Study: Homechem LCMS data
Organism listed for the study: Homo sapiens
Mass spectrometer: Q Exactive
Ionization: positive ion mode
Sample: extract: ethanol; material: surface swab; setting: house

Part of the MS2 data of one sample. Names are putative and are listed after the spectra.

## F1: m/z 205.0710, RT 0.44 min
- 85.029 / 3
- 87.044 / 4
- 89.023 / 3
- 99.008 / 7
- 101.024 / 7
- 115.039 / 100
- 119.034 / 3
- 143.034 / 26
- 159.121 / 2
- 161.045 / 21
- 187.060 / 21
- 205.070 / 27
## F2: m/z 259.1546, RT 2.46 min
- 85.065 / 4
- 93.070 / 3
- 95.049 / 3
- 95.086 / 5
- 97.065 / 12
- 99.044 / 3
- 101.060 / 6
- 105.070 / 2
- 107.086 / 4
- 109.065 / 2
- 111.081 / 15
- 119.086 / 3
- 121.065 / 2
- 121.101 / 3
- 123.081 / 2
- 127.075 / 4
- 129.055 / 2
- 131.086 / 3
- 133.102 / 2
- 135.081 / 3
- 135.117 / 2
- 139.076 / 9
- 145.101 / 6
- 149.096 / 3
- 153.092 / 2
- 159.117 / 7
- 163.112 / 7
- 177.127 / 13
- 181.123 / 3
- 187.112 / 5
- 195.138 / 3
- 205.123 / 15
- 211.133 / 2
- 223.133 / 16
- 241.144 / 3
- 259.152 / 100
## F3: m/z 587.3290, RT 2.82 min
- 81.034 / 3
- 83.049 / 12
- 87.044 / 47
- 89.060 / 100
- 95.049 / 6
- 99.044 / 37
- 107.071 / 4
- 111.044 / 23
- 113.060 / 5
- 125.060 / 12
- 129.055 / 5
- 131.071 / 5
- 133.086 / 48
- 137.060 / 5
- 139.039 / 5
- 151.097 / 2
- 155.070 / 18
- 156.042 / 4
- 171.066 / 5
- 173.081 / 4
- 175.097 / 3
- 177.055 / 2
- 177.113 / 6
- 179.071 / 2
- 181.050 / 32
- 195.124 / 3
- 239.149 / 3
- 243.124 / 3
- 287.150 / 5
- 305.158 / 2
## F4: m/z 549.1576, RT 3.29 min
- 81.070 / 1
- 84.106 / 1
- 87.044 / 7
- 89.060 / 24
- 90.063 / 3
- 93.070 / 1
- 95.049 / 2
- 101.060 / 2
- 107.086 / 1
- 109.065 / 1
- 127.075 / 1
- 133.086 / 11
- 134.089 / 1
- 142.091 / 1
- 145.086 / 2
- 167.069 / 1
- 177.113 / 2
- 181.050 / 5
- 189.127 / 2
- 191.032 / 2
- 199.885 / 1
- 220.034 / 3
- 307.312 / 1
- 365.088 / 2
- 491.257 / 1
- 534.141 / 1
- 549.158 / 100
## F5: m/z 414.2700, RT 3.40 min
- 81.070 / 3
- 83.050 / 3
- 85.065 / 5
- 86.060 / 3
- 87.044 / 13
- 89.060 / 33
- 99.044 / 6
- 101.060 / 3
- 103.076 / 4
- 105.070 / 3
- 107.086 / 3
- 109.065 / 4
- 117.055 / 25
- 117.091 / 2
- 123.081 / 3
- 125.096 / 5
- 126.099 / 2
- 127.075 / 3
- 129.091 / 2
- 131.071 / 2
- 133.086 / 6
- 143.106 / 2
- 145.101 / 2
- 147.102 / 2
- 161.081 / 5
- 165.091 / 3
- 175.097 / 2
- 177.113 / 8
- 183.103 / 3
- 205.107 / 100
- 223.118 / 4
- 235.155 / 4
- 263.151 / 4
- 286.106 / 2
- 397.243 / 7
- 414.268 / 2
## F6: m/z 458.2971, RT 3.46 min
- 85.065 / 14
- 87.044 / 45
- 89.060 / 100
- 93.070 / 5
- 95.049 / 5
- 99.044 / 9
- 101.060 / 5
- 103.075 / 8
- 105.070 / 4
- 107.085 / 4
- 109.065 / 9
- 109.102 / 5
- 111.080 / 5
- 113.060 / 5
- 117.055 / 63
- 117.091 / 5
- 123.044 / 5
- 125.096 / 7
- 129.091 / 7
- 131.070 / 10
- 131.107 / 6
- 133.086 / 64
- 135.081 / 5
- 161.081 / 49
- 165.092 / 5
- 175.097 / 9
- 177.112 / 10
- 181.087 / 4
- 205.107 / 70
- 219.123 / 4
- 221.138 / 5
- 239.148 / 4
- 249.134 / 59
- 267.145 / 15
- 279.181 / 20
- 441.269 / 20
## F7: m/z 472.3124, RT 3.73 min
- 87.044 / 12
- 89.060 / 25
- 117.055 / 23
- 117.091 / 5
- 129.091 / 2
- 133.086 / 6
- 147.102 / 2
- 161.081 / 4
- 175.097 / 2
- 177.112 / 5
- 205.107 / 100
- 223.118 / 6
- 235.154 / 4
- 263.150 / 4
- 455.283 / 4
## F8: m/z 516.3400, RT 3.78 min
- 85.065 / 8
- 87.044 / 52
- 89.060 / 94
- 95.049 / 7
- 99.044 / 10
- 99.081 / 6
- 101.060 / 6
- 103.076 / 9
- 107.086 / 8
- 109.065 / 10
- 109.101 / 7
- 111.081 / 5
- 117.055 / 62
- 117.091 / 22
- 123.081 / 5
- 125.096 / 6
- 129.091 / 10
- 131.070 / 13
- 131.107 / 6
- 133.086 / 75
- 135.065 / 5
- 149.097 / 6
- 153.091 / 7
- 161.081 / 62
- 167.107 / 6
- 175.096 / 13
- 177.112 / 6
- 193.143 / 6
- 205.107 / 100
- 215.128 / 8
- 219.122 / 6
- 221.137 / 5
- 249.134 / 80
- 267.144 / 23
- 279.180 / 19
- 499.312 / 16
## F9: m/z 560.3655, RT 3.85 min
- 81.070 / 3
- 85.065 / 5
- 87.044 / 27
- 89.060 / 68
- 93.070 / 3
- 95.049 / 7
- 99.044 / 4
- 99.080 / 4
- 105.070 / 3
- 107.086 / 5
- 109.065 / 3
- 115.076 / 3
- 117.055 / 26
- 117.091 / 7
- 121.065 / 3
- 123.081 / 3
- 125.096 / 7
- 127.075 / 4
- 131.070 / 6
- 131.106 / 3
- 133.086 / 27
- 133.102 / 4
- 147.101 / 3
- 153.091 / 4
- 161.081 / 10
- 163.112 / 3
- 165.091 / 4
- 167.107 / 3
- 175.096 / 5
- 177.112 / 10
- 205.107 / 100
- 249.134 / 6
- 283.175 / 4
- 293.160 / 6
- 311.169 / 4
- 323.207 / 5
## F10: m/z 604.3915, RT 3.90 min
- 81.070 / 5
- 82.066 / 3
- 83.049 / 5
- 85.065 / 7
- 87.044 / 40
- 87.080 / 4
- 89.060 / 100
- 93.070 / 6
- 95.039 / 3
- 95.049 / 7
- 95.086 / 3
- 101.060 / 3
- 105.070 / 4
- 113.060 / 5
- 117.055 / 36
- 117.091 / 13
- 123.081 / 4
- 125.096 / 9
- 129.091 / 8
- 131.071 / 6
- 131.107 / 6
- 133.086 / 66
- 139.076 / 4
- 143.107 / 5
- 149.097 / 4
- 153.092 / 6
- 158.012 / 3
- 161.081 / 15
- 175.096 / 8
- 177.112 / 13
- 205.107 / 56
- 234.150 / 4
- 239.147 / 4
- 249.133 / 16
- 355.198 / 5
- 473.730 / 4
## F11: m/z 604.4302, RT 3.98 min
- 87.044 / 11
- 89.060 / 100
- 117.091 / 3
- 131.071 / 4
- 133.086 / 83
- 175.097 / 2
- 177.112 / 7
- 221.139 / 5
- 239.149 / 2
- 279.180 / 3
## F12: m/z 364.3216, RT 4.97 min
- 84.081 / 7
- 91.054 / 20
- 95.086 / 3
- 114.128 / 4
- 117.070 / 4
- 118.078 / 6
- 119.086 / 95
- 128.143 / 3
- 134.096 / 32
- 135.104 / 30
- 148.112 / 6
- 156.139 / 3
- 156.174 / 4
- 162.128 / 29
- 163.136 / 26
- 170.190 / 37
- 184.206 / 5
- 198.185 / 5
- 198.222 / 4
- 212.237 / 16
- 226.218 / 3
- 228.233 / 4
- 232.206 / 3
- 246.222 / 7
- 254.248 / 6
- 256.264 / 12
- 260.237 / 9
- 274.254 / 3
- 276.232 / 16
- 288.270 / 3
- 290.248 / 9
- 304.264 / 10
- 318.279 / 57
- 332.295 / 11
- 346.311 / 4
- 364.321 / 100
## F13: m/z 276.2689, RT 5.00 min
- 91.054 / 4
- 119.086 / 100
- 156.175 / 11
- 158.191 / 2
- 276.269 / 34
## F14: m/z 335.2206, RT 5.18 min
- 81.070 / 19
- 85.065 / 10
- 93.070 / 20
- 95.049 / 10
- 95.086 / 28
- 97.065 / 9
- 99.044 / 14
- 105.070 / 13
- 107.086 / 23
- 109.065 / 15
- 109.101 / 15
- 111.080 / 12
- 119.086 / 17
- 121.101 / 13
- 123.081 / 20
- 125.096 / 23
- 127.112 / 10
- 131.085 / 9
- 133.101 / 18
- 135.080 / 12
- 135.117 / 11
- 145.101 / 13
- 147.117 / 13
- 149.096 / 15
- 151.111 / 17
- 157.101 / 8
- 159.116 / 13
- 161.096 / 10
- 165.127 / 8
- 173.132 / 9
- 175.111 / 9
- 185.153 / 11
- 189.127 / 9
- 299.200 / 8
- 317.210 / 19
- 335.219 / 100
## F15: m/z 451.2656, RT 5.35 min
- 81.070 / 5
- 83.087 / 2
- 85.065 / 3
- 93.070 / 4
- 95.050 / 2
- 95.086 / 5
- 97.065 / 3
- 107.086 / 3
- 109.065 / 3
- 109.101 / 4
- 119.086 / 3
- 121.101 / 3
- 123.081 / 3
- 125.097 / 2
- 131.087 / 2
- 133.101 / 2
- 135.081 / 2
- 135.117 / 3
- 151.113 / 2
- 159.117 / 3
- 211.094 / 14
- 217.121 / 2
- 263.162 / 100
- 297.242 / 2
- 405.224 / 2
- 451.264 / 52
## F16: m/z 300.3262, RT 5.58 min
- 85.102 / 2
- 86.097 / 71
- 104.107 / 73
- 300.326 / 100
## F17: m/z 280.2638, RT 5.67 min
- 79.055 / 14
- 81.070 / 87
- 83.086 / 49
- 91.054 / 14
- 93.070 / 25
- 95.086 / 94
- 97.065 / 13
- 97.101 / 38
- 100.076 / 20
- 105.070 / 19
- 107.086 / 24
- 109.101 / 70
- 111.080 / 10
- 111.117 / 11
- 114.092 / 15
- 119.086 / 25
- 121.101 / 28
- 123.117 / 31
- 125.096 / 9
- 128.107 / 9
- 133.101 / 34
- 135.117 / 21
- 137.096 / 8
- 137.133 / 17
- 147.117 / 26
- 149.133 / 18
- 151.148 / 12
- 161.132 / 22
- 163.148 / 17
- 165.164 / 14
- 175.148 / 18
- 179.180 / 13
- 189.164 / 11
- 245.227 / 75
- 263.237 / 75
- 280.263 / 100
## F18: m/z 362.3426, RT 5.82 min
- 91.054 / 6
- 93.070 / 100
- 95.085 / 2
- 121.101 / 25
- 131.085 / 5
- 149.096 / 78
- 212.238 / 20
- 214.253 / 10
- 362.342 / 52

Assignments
F1 (205.0710): Composition C8H13O6+; not identified further.
Peaks: 87.044 C4H7O2+; 99.008 C4H3O3+; 101.024 C4H5O3+; 115.039 C5H7O3+; 143.034 C6H7O4+; 161.045 C6H9O5+; 187.060 C8H11O5+; 205.070 C8H13O6+ precursor
Candidates, with the chance of each: bis(2-hydroxyethyl) 2-hydroxybutanedioate, O=C(CC(O)C(=O)OCCO)OCCO as [M+H-H2O]+ 0.07; bis(2-hydroxyethyl) 2-methylidenepropanedioate, C=C(C(=O)OCCO)C(=O)OCCO as [M+H]+ 0.04; bis(2-hydroxyethyl) (E)-but-2-enedioate, O=C(C=CC(=O)OCCO)OCCO as [M+H]+ 0.04; none of these 0.85
F2 (259.1546): Unassigned.
F3 (587.3290): Composition C26H51O14+; not identified further.
Peaks: 83.049 C5H7O+; 87.044 C4H7O2+; 89.060 C4H9O2+; 95.049 C6H7O+; 99.044 C5H7O2+; 111.044 C6H7O2+; 113.060 C6H9O2+; 125.060 C7H9O2+; 129.055 C6H9O3+; 131.071 C6H11O3+; 133.086 C6H13O3+; 137.060 C8H9O2+; 139.039 C7H7O3+; 155.070 C8H11O3+; 171.066 C8H11O4+; 173.081 C8H13O4+; 177.113 C8H17O4+; 181.050 C9H9O4+; 287.150 C14H23O6+
F4 (549.1576): Likely formula C24H30O13 ([M+Na]+, ion C24H30NaO13+).
Peaks: 81.070 C6H9+; 87.044 C4H7O2+; 89.060 C4H9O2+; 93.070 C7H9+; 95.049 C6H7O+; 101.060 C5H9O2+; 107.086 C8H11+; 109.065 C7H9O+; 127.075 C7H11O2+; 133.086 C6H13O3+; 145.086 C7H13O3+; 167.069 C7H12NaO3+; 177.113 C8H17O4+; 181.050 C9H9O4+; 189.127 C13H17O+; 191.032 C8H8NaO4+; 220.034 C9H9NaO5+•; 365.088 C17H17O9+; 549.158 C24H30NaO13+ precursor
F5 (414.2700): Best ion formula, uncertain: C18H40NO9+.
Peaks: 85.065 C5H9O+; 87.044 C4H7O2+; 89.060 C4H9O2+; 99.044 C5H7O2+; 103.076 C5H11O2+; 117.055 C5H9O3+; 125.096 C8H13O+; 133.086 C6H13O3+; 161.081 C7H13O4+; 177.113 C8H17O4+; 205.107 C9H17O5+; 223.118 C9H19O6+; 235.155 C11H23O5+; 397.243 C18H37O9+; 414.268 C18H40NO9+ precursor
F6 (458.2971): Likely formula C20H40O10 ([M+NH4]+, ion C20H44NO10+).
Peaks: 85.065 C5H9O+; 87.044 C4H7O2+; 89.060 C4H9O2+; 93.070 C7H9+; 95.049 C6H7O+; 99.044 C5H7O2+; 101.060 C5H9O2+; 103.075 C5H11O2+; 105.070 C8H9+; 109.065 C7H9O+; 109.102 C8H13+; 111.080 C7H11O+; 113.060 C6H9O2+; 117.055 C5H9O3+; 117.091 C6H13O2+; 123.044 C7H7O2+; 125.096 C8H13O+; 129.091 C7H13O2+; 131.070 C6H11O3+; 131.107 C7H15O2+; 133.086 C6H13O3+; 135.081 C9H11O+; 161.081 C7H13O4+; 165.092 C10H13O2+; 175.097 C8H15O4+; 177.112 C8H17O4+; 205.107 C9H17O5+; 219.123 C10H19O5+; 221.138 C10H21O5+; 249.134 C11H21O6+; 267.145 C11H23O7+; 279.181 C13H27O6+; 441.269 C20H41O10+
F7 (472.3124): Likely formula C21H42O10 ([M+NH4]+, ion C21H46NO10+).
Peaks: 87.044 C4H7O2+; 89.060 C4H9O2+; 117.055 C5H9O3+; 117.091 C6H13O2+; 133.086 C6H13O3+; 177.112 C8H17O4+; 205.107 C9H17O5+; 223.118 C9H19O6+; 235.154 C11H23O5+
F8 (516.3400): Likely formula C23H46O11 ([M+NH4]+, ion C23H50NO11+).
Peaks: 85.065 C5H9O+; 87.044 C4H7O2+; 89.060 C4H9O2+; 95.049 C6H7O+; 99.044 C5H7O2+; 99.081 C6H11O+; 101.060 C5H9O2+; 103.076 C5H11O2+; 107.086 C8H11+; 109.065 C7H9O+; 109.101 C8H13+; 111.081 C7H11O+; 117.055 C5H9O3+; 117.091 C6H13O2+; 123.081 C8H11O+; 125.096 C8H13O+; 129.091 C7H13O2+; 131.070 C6H11O3+; 131.107 C7H15O2+; 133.086 C6H13O3+; 135.065 C5H11O4+; 149.097 C10H13O+; 153.091 C9H13O2+; 161.081 C7H13O4+; 167.107 C10H15O2+; 175.096 C8H15O4+; 177.112 C8H17O4+; 193.143 C9H21O4+; 205.107 C9H17O5+; 215.128 C11H19O4+; 219.122 C10H19O5+; 249.134 C11H21O6+; 267.144 C11H23O7+; 279.180 C13H27O6+; 499.312 C23H47O11+
Candidates for C23H46O11 [M+NH4]+, with the chance of each: CC(C)(C)OC(=O)CCOCCOCCOCCOCCOCCOCCOCCOCCO 0.24; C=CCOCCOCCOCCOCCOCCOCCOCCOCCOCCOCCO 0.04; none of these 0.72
F9 (560.3655): Likely formula C25H50O12 ([M+NH4]+, ion C25H54NO12+).
Peaks: 85.065 C5H9O+; 87.044 C4H7O2+; 89.060 C4H9O2+; 95.049 C6H7O+; 99.044 C5H7O2+; 107.086 C8H11+; 117.055 C5H9O3+; 117.091 C6H13O2+; 125.096 C8H13O+; 127.075 C7H11O2+; 131.070 C6H11O3+; 133.086 C6H13O3+; 161.081 C7H13O4+; 175.096 C8H15O4+; 177.112 C8H17O4+; 205.107 C9H17O5+; 249.134 C11H21O6+; 293.160 C13H25O7+; 323.207 C15H31O7+
Candidates for C25H50O12 [M+NH4]+, with the chance of each: CC(C)(C)OC(=O)CCOCCOCCOCCOCCOCCOCCOCCOCCOCCO 0.08; COC(=O)CCOCCOCCOCCOCCOCCOCCOCCOCCOCCOC(C)C 0.05; CCCCOCCOCCOCCOCCOCCOCCOCCOCCOCCOCC(=O)OC 0.04; C=CCOCCOCCOCCOCCOCCOCCOCCOCCOCCOCCOCCO 0.03; none of these 0.80
F10 (604.3915): Likely formula C27H54O13 ([M+NH4]+, ion C27H58NO13+).
Peaks: 81.070 C6H9+; 83.049 C5H7O+; 85.065 C5H9O+; 87.044 C4H7O2+; 89.060 C4H9O2+; 93.070 C7H9+; 95.049 C6H7O+; 105.070 C8H9+; 113.060 C6H9O2+; 117.055 C5H9O3+; 117.091 C6H13O2+; 123.081 C8H11O+; 125.096 C8H13O+; 129.091 C7H13O2+; 131.071 C6H11O3+; 131.107 C7H15O2+; 133.086 C6H13O3+; 139.076 C8H11O2+; 143.107 C8H15O2+; 149.097 C10H13O+; 153.092 C9H13O2+; 161.081 C7H13O4+; 175.096 C8H15O4+; 177.112 C8H17O4+; 205.107 C9H17O5+; 249.133 C11H21O6+; 355.198 C15H31O9+
Candidates for C27H54O13 [M+NH4]+, with the chance of each: CC(C)(C)OC(=O)CCOCCOCCOCCOCCOCCOCCOCCOCCOCCOCCO 0.13; COC(=O)CCOCCOCCOCCOCCOCCOCCOCCOCCOCCOCCOC(C)C 0.06; none of these 0.81
F11 (604.4302): Likely formula C28H58O12 ([M+NH4]+, ion C28H62NO12+).
Peaks: 87.044 C4H7O2+; 89.060 C4H9O2+; 133.086 C6H13O3+; 177.112 C8H17O4+; 221.139 C10H21O5+
Candidates for C28H58O12 [M+NH4]+, with the chance of each: CC(CO)OCC(C)OCC(C)OCC(C)OCC(C)OCC(C)OCCOCCOCCOCCOCCO (in silico) 0.09; CC(O)COC(C)COC(C)COC(C)COC(C)COC(C)COCCOCCOCCOCCOCCO (in silico) 0.04; none of these 0.87
F12 (364.3216): Composition C23H42NO2+; not identified further.
Peaks: 84.081 C5H10N+; 91.054 C7H7+; 117.070 C9H9+; 119.086 C9H11+; 134.096 C9H12N+; 135.104 C9H13N+•; 148.112 C10H14N+; 156.174 C10H22N+; 162.128 C11H16N+; 163.136 C11H17N+•; 170.190 C11H24N+; 184.206 C12H26N+; 198.185 C12H24NO+; 198.222 C13H28N+; 212.237 C14H30N+; 228.233 C14H30NO+; 246.222 C17H28N+; 254.248 C16H32NO+; 256.264 C16H34NO+; 260.237 C18H30N+; 276.232 C18H30NO+; 290.248 C19H32NO+; 304.264 C20H34NO+; 318.279 C21H36NO+; 332.295 C22H38NO+; 346.311 C23H40NO+; 364.321 C23H42NO2+ precursor
F13 (276.2689): Composition C19H34N+; not identified further. Likely class: Benzene and substituted derivatives.
Peaks: 119.086 C9H11+; 156.175 C10H22N+; 276.269 C19H34N+ precursor
F14 (335.2206): Unknown.
F15 (451.2656): Unknown.
F16 (300.3262): Composition C19H42NO+; not identified further. Likely class: Organonitrogen compounds.
Peaks: 86.097 C5H12N+; 104.107 C5H14NO+; 300.326 C19H42NO+ precursor
F17 (280.2638): Composition C18H34NO+; not identified further.
Peaks: 79.055 C6H7+; 81.070 C6H9+; 83.086 C6H11+; 91.054 C7H7+; 93.070 C7H9+; 95.086 C7H11+; 97.065 C6H9O+; 97.101 C7H13+; 100.076 C5H10NO+; 105.070 C8H9+; 107.086 C8H11+; 109.101 C8H13+; 111.080 C7H11O+; 111.117 C8H15+; 114.092 C6H12NO+; 119.086 C9H11+; 121.101 C9H13+; 123.117 C9H15+; 125.096 C8H13O+; 128.107 C7H14NO+; 133.101 C10H13+; 135.117 C10H15+; 137.096 C9H13O+; 137.133 C10H17+; 147.117 C11H15+; 149.133 C11H17+; 151.148 C11H19+; 163.148 C12H19+; 165.164 C12H21+; 179.180 C13H23+; 245.227 C18H29+; 263.237 C18H31O+; 280.263 C18H34NO+ precursor
F18 (362.3426): Composition C24H44NO+; not identified further.
Peaks: 91.054 C7H7+; 93.070 C7H9+; 121.101 C9H13+; 131.085 C10H11+; 149.096 C10H13O+; 212.238 C14H30N+; 214.253 C14H32N+; 362.342 C24H44NO+ precursor
